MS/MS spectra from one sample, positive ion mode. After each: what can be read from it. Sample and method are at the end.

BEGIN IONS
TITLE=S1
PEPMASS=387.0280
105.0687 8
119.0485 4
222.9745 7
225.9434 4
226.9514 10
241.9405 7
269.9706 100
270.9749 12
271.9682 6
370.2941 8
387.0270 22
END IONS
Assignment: No annotation. Observed at 593 s.

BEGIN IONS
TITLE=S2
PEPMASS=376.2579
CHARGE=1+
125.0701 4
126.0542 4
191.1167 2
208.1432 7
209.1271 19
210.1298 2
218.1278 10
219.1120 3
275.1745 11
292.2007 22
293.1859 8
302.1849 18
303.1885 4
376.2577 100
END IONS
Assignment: Ion formula C21H34N3O3+; adduct and structure open. Observed at 579 s.
Assigned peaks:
  376.2577: precursor
  302.1849: C17H24N3O2+
  293.1859: C16H25N2O3+
  292.2007: C16H26N3O2+
  275.1745: C16H23N2O2+
  219.1120: C12H15N2O2+
  218.1278: C12H16N3O+
  209.1271: C11H17N2O2+
  208.1432: C11H18N3O+
  191.1167: C11H15N2O+
  126.0542: C6H8NO2+
  125.0701: C6H9N2O+

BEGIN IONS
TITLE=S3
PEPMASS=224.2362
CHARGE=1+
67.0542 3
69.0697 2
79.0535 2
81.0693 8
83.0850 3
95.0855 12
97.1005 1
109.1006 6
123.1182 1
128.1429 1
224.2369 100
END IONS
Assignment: Ion formula C15H30N+; adduct and structure open. Observed at 586 s.
Assigned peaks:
  224.2369: precursor
  128.1429: C8H18N+
  109.1006: C8H13+
  97.1005: C7H13+
  95.0855: C7H11+
  83.0850: C6H11+
  81.0693: C6H9+
  79.0535: C6H7+
  69.0697: C5H9+
  67.0542: C5H7+

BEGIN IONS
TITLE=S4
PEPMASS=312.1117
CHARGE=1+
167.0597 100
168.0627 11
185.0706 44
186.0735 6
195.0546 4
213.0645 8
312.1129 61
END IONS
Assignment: Ion C20H14N3O+, likely [M+H]+ of C20H13N3O; structure open. Observed at 597 s.
Assigned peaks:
  312.1129: precursor
  195.0546: C12H7N2O+
  185.0706: C11H9N2O+
  167.0597: C11H7N2+
Candidates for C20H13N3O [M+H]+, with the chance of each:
  (1H-Indol-3-yl)(9H-pyrido[3,4-b]indol-1-yl)methanone, O=C(c1c[nH]c2ccccc12)c1nccc2c1[nH]c1ccccc12 50%
  Marinoquinoline F, O=C(c1c[nH]c2ccccc12)c1nc2ccccc2c2cc[nH]c12 12%
  none of these 38%

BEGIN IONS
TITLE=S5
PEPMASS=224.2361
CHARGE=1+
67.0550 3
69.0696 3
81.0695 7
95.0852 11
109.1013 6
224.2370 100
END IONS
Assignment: Ion formula C15H30N+; adduct and structure open. Observed at 585 s.
Assigned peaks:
  224.2370: precursor
  109.1013: C8H13+
  95.0852: C7H11+
  81.0695: C6H9+
  69.0696: C5H9+
  67.0550: C5H7+

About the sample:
Species: Burkholderia
Instrument: impact
Medium: LB
Data set: Burkholderia trimethoprim LB
Tags: Burkholderia, Trimethoprim
Repository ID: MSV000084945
